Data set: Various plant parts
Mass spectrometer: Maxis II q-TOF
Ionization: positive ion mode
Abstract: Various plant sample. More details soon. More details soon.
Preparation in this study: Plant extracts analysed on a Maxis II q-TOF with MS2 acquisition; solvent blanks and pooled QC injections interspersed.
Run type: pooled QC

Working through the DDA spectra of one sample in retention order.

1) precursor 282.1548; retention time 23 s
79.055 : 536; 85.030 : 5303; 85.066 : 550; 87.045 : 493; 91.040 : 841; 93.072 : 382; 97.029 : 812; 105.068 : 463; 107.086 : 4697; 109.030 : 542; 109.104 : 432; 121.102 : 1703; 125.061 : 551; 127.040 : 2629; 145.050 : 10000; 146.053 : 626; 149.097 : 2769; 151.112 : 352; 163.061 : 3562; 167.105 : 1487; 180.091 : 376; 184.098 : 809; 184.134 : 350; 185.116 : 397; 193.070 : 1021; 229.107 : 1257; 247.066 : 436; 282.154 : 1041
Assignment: Ion C11H24NO7+, likely [M+NH4]+ of C11H20O7; structure open.
Peak formulas, by exact mass: 282.154: C11H24NO7+ (precursor) | 229.107: C11H17O5+ (2 H2O + NH3 lost) | 193.070: C7H13O6+ (C4H11NO lost) | 184.098: C9H14NO3+ (C2H10O4 lost) | 167.105: C10H15O2+ | 163.061: C6H11O5+ | 149.097: C10H13O+ | 145.050: C6H9O4+ | 127.040: C6H7O3+ | 125.061: C7H9O2+ | 121.102: C9H13+ | 109.030: C6H5O2+ | 107.086: C8H11+ | 105.068: C8H9+ | 97.029: C5H5O2+ | 91.040: C3H7O3+ | 87.045: C4H7O2+ | 85.066: C5H9O+ | 85.030: C4H5O2+ | 79.055: C6H7+

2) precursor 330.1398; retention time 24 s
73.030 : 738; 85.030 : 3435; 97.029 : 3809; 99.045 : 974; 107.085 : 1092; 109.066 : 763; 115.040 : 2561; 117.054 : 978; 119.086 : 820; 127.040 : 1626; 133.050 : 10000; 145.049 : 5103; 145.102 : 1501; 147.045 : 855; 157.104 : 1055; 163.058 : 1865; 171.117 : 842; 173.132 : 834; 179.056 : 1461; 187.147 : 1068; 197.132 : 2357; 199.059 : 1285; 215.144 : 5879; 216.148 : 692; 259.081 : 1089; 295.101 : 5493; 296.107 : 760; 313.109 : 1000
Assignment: Ion C11H24NO10+, likely [M+NH4]+ of C11H20O10; structure open.
Peak formulas, by exact mass: 313.109: C11H21O10+ (NH3 lost) | 295.101: C11H19O9+ (H2O + NH3 lost) | 259.081: C11H15O7+ (H9NO3 lost) | 199.059: C9H11O5+ | 179.056: C6H11O6+ | 163.058: C6H11O5+ | 147.045: C9H7O2+ | 145.049: C6H9O4+ | 133.050: C5H9O4+ | 127.040: C6H7O3+ | 119.086: C9H11+ | 117.054: C5H9O3+ | 115.040: C5H7O3+ | 109.066: C7H9O+ | 107.085: C8H11+ | 99.045: C5H7O2+ | 97.029: C5H5O2+ | 73.030: C3H5O2+

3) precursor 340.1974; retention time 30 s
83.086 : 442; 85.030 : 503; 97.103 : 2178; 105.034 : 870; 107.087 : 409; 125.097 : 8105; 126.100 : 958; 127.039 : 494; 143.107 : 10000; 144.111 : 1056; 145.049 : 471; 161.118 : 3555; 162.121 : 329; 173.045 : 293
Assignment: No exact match. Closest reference: 2-(hydroxymethyl)-6-(3-hydroxy-6-methylheptoxy)oxane-3,4,5-triol, CC(C)CCC(O)CCOC1OC(CO)C(O)C(O)C1O ([M+NH4]+ 326.2173), shifted by +13.9793 (+O -H2). Ion C14H30NO8+, neutral C14H26O8. Treat the relationship as a lead only.
Peak formulas, by exact mass: 161.118: C8H17O3+ | 145.049: C6H9O4+ | 143.107: C8H15O2+ | 127.039: C6H7O3+ | 125.097: C8H13O+ | 83.086: C6H11+

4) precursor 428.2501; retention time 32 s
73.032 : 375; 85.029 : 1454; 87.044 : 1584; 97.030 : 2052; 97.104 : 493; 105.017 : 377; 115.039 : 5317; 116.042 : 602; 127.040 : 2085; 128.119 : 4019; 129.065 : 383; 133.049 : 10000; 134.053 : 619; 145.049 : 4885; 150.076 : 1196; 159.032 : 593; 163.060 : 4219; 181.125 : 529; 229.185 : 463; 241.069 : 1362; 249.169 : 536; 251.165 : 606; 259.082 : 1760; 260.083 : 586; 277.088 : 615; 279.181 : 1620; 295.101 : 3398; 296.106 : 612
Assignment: Ion C18H38NO10+, likely [M+NH4]+ of C18H34O10; structure open. Class: Fatty Acyls.
Peak formulas, by exact mass: 279.181: C13H27O6+ | 251.165: C15H23O3+ | 249.169: C12H25O5+ | 163.060: C6H11O5+ | 150.076: C5H12NO4+ | 145.049: C6H9O4+ | 133.049: C5H9O4+ | 127.040: C6H7O3+ | 115.039: C5H7O3+ | 97.030: C5H5O2+ | 87.044: C4H7O2+ | 85.029: C4H5O2+

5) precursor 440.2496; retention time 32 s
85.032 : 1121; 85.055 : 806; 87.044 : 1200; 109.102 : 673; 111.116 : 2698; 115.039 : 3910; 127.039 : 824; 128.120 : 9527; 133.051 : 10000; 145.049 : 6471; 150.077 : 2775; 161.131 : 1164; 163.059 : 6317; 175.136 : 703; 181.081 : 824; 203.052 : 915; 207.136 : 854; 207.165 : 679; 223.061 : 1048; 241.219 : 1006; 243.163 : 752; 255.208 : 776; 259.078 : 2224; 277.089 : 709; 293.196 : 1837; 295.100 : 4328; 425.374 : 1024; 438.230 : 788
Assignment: The ion is C19H38NO10+.
Peak formulas, by exact mass: 295.100: C11H19O9+ | 293.196: C14H29O6+ | 223.061: C11H11O5+ | 207.136: C13H19O2+ | 203.052: C8H11O6+ | 163.059: C6H11O5+ | 161.131: C12H17+ | 150.077: C5H12NO4+ | 145.049: C6H9O4+ | 133.051: C5H9O4+ | 127.039: C6H7O3+ | 115.039: C5H7O3+ | 111.116: C8H15+ | 109.102: C8H13+ | 87.044: C4H7O2+

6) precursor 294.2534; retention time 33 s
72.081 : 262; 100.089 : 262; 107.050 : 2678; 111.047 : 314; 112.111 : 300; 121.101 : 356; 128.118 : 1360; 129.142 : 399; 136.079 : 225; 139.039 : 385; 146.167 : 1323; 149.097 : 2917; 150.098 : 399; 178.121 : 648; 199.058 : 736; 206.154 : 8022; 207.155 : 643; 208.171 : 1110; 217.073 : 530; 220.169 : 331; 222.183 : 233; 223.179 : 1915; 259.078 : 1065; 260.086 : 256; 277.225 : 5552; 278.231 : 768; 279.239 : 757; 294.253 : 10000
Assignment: Ion C17H32N3O+, likely [M+H]+ of C17H31N3O; structure open. Class: Carboximidic acids and derivatives.
Peak formulas, by exact mass: 294.253: C17H32N3O+ (precursor) | 277.225: C17H29N2O+ (NH3 lost) | 223.179: C13H23N2O+ (C4H9N lost) | 220.169: C14H22NO+ (C3H10N2 lost) | 208.171: C13H22NO+ (C4H10N2 lost) | 206.154: C13H20NO+ (C4H12N2 lost) | 178.121: C11H16NO+ | 149.097: C10H13O+ | 128.118: C6H14N3+ | 121.101: C9H13+ | 107.050: C7H7O+

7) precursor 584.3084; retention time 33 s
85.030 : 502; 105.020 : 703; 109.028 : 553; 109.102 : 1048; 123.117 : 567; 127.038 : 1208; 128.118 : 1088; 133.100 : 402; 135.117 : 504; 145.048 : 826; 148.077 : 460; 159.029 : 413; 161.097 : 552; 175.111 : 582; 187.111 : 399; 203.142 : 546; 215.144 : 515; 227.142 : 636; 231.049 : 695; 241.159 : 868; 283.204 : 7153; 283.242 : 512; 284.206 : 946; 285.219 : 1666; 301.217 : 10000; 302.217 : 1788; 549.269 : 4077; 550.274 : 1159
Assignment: Ion C29H46NO11+, likely [M+NH4]+ of C29H42O11; structure open.
Peak formulas, by exact mass: 549.269: C29H41O10+ (H2O + NH3 lost) | 301.217: C20H29O2+ | 285.219: C20H29O+ | 283.242: C21H31+ | 283.204: C20H27O+ | 241.159: C17H21O+ | 231.049: C9H11O7+ | 227.142: C16H19O+ | 215.144: C15H19O+ | 203.142: C14H19O+ | 175.111: C12H15O+ | 161.097: C11H13O+ | 159.029: C6H7O5+ | 145.048: C6H9O4+ | 135.117: C10H15+ | 133.100: C10H13+ | 127.038: C6H7O3+ | 123.117: C9H15+ | 109.102: C8H13+ | 109.028: C6H5O2+ | 85.030: C4H5O2+

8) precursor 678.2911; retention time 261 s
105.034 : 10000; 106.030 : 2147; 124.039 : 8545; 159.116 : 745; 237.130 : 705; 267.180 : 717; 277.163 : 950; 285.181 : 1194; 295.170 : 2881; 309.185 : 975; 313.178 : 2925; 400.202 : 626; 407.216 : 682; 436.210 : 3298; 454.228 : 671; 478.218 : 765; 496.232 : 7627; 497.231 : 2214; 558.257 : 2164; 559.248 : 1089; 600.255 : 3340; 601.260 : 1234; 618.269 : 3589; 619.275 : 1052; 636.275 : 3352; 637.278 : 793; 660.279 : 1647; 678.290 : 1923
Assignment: Ion C37H44NO11+, likely [M+H]+ of C37H43NO11; structure open.
Peak formulas, by exact mass: 678.290: C37H44NO11+ (precursor) | 660.279: C37H42NO10+ (H2O lost) | 636.275: C35H42NO10+ (C2H2O lost) | 618.269: C35H40NO9+ (C2H4O2 lost) | 600.255: C35H38NO8+ (C2H6O3 lost) | 559.248: C30H39O10+ | 497.231: C32H33O5+ | 496.232: C28H34NO7+ | 478.218: C28H32NO6+ | 436.210: C26H30NO5+ | 407.216: C26H31O4+ | 313.178: C20H25O3+ | 309.185: C21H25O2+ | 295.170: C20H23O2+ | 285.181: C19H25O2+ | 277.163: C13H25O6+ | 267.180: C12H27O6+ | 237.130: C10H21O6+ | 159.116: C12H15+ | 124.039: C6H6NO2+ | 106.030: C6H4NO+ | 105.034: C7H5O+

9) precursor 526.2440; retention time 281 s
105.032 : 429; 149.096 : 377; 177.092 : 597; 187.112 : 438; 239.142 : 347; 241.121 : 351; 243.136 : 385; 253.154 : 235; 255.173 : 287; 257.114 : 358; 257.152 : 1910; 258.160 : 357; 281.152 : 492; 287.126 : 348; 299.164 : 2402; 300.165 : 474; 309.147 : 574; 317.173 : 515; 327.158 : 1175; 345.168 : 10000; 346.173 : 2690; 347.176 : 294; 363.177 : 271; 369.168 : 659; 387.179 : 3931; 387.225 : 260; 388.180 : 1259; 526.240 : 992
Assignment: Ion C29H36NO8+, likely [M+NH4]+ of C29H32O8; structure open.
Peak formulas, by exact mass: 526.240: C29H36NO8+ (precursor) | 387.179: C22H27O6+ | 369.168: C22H25O5+ | 345.168: C20H25O5+ | 327.158: C20H23O4+ | 317.173: C19H25O4+ | 309.147: C20H21O3+ | 299.164: C19H23O3+ | 281.152: C19H21O2+ | 257.152: C17H21O2+ | 187.112: C13H15O+ | 177.092: C11H13O2+ | 105.032: C7H5O+

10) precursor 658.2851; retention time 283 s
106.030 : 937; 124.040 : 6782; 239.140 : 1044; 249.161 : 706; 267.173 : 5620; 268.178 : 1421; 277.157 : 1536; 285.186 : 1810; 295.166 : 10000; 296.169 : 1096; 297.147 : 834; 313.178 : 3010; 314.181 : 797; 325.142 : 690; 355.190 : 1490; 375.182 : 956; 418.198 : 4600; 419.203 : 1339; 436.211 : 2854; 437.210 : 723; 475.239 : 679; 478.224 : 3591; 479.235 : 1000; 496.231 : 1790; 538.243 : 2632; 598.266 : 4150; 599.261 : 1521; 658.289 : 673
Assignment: Ion C34H44NO12+, likely [M+H]+ of C34H43NO12; structure open.
Peak formulas, by exact mass: 658.289: C34H44NO12+ (precursor) | 598.266: C32H40NO10+ (C2H4O2 lost) | 538.243: C30H36NO8+ | 496.231: C28H34NO7+ | 478.224: C28H32NO6+ | 436.211: C26H30NO5+ | 418.198: C26H28NO4+ | 355.190: C22H27O4+ | 325.142: C20H21O4+ | 313.178: C20H25O3+ | 297.147: C19H21O3+ | 295.166: C20H23O2+ | 285.186: C19H25O2+ | 277.157: C20H21O+ | 267.173: C19H23O+ | 249.161: C19H21+ | 124.040: C6H6NO2+ | 106.030: C6H4NO+

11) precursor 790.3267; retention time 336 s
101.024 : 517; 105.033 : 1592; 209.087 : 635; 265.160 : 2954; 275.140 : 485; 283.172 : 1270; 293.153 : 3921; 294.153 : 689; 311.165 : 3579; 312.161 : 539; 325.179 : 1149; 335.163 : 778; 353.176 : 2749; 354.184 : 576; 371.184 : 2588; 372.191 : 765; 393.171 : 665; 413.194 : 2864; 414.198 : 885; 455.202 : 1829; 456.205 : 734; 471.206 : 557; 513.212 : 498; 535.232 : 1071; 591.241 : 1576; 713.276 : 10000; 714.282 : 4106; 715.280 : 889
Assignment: The ion is C39H52NO16+.
Peak formulas, by exact mass: 713.276: C37H45O14+ (C2H7NO2 lost) | 591.241: C30H39O12+ | 455.202: C26H31O7+ | 371.184: C22H27O5+ | 354.184: C25H24NO+ | 335.163: C22H23O3+ | 325.179: C21H25O3+ | 311.165: C20H23O3+ | 294.153: C12H24NO7+ | 293.153: C20H21O2+ | 275.140: C20H19O+ | 265.160: C19H21O+ | 105.033: C7H5O+ | 101.024: C4H5O3+

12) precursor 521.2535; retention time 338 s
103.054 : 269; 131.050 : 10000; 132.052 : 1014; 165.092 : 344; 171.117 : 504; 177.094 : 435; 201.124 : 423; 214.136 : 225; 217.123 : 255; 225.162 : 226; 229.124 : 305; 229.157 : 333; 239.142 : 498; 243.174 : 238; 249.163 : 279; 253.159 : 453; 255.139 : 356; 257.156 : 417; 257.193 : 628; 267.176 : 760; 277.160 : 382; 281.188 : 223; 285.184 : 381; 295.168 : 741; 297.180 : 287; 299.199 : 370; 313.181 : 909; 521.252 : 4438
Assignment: The ion is C31H37O7+.
Peak formulas, by exact mass: 521.252: C31H37O7+ (precursor) | 313.181: C20H25O3+ | 295.168: C20H23O2+ | 267.176: C19H23O+ | 257.156: C17H21O2+ | 253.159: C18H21O+ | 239.142: C17H19O+ | 171.117: C13H15+ | 131.050: C9H7O+

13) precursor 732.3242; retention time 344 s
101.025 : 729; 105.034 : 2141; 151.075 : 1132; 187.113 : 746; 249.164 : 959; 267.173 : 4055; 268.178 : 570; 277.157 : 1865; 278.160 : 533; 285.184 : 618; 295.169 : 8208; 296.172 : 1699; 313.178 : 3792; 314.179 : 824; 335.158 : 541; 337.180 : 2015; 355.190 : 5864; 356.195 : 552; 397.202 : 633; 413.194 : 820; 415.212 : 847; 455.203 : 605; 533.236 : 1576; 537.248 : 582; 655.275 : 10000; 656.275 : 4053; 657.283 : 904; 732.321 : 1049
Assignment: The ion is C37H50NO14+.
Peak formulas, by exact mass: 732.321: C37H50NO14+ (precursor) | 657.283: C35H45O12+ (C2H5NO2 lost) | 656.275: C34H42NO12+ (C3H8O2 lost) | 655.275: C35H43O12+ (C2H7NO2 lost) | 533.236: C28H37O10+ | 455.203: C26H31O7+ | 413.194: C24H29O6+ | 355.190: C22H27O4+ | 337.180: C22H25O3+ | 313.178: C20H25O3+ | 295.169: C20H23O2+ | 285.184: C19H25O2+ | 277.157: C20H21O+ | 267.173: C19H23O+ | 249.164: C19H21+ | 187.113: C13H15O+ | 151.075: C9H11O2+ | 105.034: C7H5O+

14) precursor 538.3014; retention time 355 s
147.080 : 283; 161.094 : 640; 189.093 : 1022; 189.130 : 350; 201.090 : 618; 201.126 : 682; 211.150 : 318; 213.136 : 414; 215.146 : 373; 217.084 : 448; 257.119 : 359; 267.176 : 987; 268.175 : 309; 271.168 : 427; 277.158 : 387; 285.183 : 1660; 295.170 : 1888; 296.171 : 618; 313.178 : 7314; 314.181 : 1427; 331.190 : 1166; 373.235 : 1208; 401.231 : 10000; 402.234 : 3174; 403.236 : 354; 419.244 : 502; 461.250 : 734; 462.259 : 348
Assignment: Ion C28H44NO9+, likely [M+NH4]+ of C28H40O9; structure open.
Peak formulas, by exact mass: 461.250: C26H37O7+ (C2H7NO2 lost) | 419.244: C24H35O6+ | 401.231: C24H33O5+ | 373.235: C23H33O4+ | 331.190: C20H27O4+ | 313.178: C20H25O3+ | 295.170: C20H23O2+ | 285.183: C19H25O2+ | 271.168: C18H23O2+ | 267.176: C19H23O+ | 217.084: C13H13O3+ | 201.126: C14H17O+ | 201.090: C13H13O2+ | 189.093: C12H13O2+ | 161.094: C11H13O+

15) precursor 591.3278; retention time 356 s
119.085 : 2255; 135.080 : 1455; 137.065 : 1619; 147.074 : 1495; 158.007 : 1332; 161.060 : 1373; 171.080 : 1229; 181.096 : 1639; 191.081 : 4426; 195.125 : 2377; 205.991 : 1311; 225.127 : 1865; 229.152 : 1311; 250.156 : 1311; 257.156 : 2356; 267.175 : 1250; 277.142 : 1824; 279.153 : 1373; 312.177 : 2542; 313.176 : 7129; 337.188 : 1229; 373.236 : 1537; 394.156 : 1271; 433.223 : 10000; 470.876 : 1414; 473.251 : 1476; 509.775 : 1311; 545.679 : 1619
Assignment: The ion is C31H47N2O9+. This ion alone may not settle the call.
Peak formulas, by exact mass: 433.223: C24H33O7+ | 279.153: C11H23N2O6+ | 267.175: C19H23O+ | 229.152: C11H21N2O3+ | 225.127: C16H17O+ | 205.991: C5H4NO8+ | 191.081: C10H11N2O2+ | 181.096: C9H13N2O2+ | 171.080: C12H11O+ | 161.060: C10H9O2+ | 158.007: C5H4NO5+ | 135.080: C9H11O+ | 119.085: C9H11+

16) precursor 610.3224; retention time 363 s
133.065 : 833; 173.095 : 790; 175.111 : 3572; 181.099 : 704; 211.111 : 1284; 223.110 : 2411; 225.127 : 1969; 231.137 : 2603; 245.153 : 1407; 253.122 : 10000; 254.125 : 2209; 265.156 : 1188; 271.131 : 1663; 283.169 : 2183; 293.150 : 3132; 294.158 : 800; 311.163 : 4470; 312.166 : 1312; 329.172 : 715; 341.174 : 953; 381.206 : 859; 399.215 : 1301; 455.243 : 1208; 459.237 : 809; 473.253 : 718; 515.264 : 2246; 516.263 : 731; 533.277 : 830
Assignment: Ion C31H48NO11+, likely [M+NH4]+ of C31H44O11; structure open.
Peak formulas, by exact mass: 533.277: C29H41O9+ (C2H7NO2 lost) | 516.263: C28H38NO8+ (C3H10O3 lost) | 515.264: C29H39O8+ (C2H9NO3 lost) | 473.253: C27H37O7+ | 459.237: C26H35O7+ | 455.243: C20H39O11+ | 399.215: C24H31O5+ | 341.174: C21H25O4+ | 329.172: C20H25O4+ | 311.163: C20H23O3+ | 293.150: C20H21O2+ | 283.169: C19H23O2+ | 271.131: C17H19O3+ | 265.156: C19H21O+ | 253.122: C17H17O2+ | 245.153: C16H21O2+ | 231.137: C15H19O2+ | 225.127: C16H17O+ | 223.110: C16H15O+ | 211.111: C15H15O+ | 181.099: C14H13+ | 175.111: C12H15O+ | 173.095: C12H13O+ | 133.065: C9H9O+

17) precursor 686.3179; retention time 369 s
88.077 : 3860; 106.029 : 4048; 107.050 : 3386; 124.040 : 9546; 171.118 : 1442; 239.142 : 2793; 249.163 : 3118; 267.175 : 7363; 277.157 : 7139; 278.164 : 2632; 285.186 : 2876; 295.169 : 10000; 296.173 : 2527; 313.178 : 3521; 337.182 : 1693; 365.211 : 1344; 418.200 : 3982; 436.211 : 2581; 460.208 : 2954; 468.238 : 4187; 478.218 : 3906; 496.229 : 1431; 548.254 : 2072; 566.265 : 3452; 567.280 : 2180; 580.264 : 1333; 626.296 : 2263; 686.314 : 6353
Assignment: Ion C36H48NO12+, likely [M+H]+ of C36H47NO12; structure open.
Peak formulas, by exact mass: 686.314: C36H48NO12+ (precursor) | 626.296: C34H44NO10+ (C2H4O2 lost) | 567.280: C29H43O11+ | 566.265: C28H40NO11+ | 548.254: C28H38NO10+ | 496.229: C28H34NO7+ | 478.218: C28H32NO6+ | 460.208: C28H30NO5+ | 436.211: C26H30NO5+ | 418.200: C26H28NO4+ | 365.211: C24H29O3+ | 313.178: C20H25O3+ | 295.169: C20H23O2+ | 285.186: C19H25O2+ | 277.157: C20H21O+ | 267.175: C19H23O+ | 249.163: C19H21+ | 239.142: C17H19O+ | 171.118: C13H15+ | 124.040: C6H6NO2+ | 107.050: C7H7O+ | 106.029: C6H4NO+ | 88.077: C4H10NO+

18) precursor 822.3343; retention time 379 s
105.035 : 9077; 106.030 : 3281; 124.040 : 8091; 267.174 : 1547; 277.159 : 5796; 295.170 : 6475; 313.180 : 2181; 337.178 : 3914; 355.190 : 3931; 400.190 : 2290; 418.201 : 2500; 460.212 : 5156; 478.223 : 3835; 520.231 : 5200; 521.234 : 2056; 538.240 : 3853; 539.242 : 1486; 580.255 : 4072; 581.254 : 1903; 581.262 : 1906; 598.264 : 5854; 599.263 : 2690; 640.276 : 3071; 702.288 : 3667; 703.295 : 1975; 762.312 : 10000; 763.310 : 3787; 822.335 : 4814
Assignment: Ion C43H52NO15+, likely [M+H]+ of C43H51NO15; structure open.
Peak formulas, by exact mass: 822.335: C43H52NO15+ (precursor) | 762.312: C41H48NO13+ (C2H4O2 lost) | 703.295: C36H47O14+ | 702.288: C39H44NO11+ | 640.276: C34H42NO11+ | 538.240: C30H36NO8+ | 520.231: C30H34NO7+ | 400.190: C26H26NO3+ | 355.190: C22H27O4+ | 337.178: C22H25O3+ | 313.180: C20H25O3+ | 295.170: C20H23O2+ | 277.159: C20H21O+ | 267.174: C19H23O+ | 124.040: C6H6NO2+ | 106.030: C6H4NO+ | 105.035: C7H5O+

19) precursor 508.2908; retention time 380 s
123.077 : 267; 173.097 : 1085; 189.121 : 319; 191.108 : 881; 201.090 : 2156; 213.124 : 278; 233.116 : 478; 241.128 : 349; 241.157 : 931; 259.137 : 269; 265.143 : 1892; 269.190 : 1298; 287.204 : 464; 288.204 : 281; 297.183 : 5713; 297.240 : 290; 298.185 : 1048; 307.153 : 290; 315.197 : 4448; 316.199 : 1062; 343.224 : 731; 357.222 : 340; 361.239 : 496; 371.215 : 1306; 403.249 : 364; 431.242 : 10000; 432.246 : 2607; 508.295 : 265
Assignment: Ion C27H42NO8+, likely [M+NH4]+ of C27H38O8; structure open. Class: Prenol lipids.
Peak formulas, by exact mass: 508.295: C27H42NO8+ (precursor) | 431.242: C25H35O6+ (C2H7NO2 lost) | 343.224: C22H31O3+ | 315.197: C20H27O3+ | 297.183: C20H25O2+ | 269.190: C19H25O+ | 265.143: C15H21O4+ | 241.157: C17H21O+ | 233.116: C14H17O3+ | 201.090: C13H13O2+ | 191.108: C12H15O2+ | 173.097: C12H13O+

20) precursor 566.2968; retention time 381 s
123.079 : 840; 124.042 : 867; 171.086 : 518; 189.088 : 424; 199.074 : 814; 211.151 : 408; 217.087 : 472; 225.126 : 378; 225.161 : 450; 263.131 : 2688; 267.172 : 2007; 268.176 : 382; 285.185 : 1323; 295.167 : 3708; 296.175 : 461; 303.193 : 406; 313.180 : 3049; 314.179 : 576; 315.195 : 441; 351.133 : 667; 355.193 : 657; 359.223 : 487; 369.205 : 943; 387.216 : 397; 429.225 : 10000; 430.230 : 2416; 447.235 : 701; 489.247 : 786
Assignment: The ion is C29H44NO10+.
Peak formulas, by exact mass: 489.247: C27H37O8+ (C2H7NO2 lost) | 447.235: C25H35O7+ | 429.225: C25H33O6+ | 369.205: C23H29O4+ | 359.223: C22H31O4+ | 315.195: C20H27O3+ | 314.179: C12H28NO8+ | 313.180: C20H25O3+ | 303.193: C19H27O3+ | 295.167: C20H23O2+ | 285.185: C19H25O2+ | 267.172: C19H23O+ | 225.161: C17H21+ | 217.087: C13H13O3+ | 199.074: C13H11O2+ | 123.079: C8H11O+

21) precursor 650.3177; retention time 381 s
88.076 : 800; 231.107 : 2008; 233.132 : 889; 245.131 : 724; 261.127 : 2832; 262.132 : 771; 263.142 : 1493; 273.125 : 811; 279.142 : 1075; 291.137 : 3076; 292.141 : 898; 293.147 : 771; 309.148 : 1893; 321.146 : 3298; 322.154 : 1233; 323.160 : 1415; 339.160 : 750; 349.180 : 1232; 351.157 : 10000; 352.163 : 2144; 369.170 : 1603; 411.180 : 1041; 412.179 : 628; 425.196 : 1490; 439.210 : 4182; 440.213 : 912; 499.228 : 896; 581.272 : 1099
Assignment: Ion C33H48NO12+, likely [M+NH4]+ of C33H44O12; structure open.
Peak formulas, by exact mass: 499.228: C28H35O8+ | 439.210: C26H31O6+ | 411.180: C24H27O6+ | 351.157: C22H23O4+ | 349.180: C23H25O3+ | 339.160: C21H23O4+ | 323.160: C21H23O3+ | 321.146: C21H21O3+ | 309.148: C20H21O3+ | 291.137: C20H19O2+ | 279.142: C12H23O7+ | 273.125: C20H17O+ | 263.142: C19H19O+ | 261.127: C19H17O+ | 245.131: C19H17+ | 233.132: C18H17+

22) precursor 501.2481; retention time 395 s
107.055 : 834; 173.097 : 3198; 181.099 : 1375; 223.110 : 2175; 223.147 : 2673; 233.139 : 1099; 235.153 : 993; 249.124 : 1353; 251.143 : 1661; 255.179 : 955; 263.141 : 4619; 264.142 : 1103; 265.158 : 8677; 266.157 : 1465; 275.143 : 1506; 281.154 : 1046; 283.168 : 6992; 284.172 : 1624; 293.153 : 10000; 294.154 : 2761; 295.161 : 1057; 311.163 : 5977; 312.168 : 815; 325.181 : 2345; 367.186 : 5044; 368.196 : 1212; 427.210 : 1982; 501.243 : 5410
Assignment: The ion is C28H37O8+.
Peak formulas, by exact mass: 501.243: C28H37O8+ (precursor) | 427.210: C25H31O6+ (C3H6O2 lost) | 367.186: C23H27O4+ | 311.163: C20H23O3+ | 293.153: C20H21O2+ | 283.168: C19H23O2+ | 281.154: C19H21O2+ | 275.143: C20H19O+ | 265.158: C19H21O+ | 263.141: C19H19O+ | 251.143: C18H19O+ | 249.124: C18H17O+ | 235.153: C11H23O5+ | 233.139: C11H21O5+ | 223.147: C17H19+ | 223.110: C16H15O+ | 181.099: C14H13+ | 173.097: C12H13O+
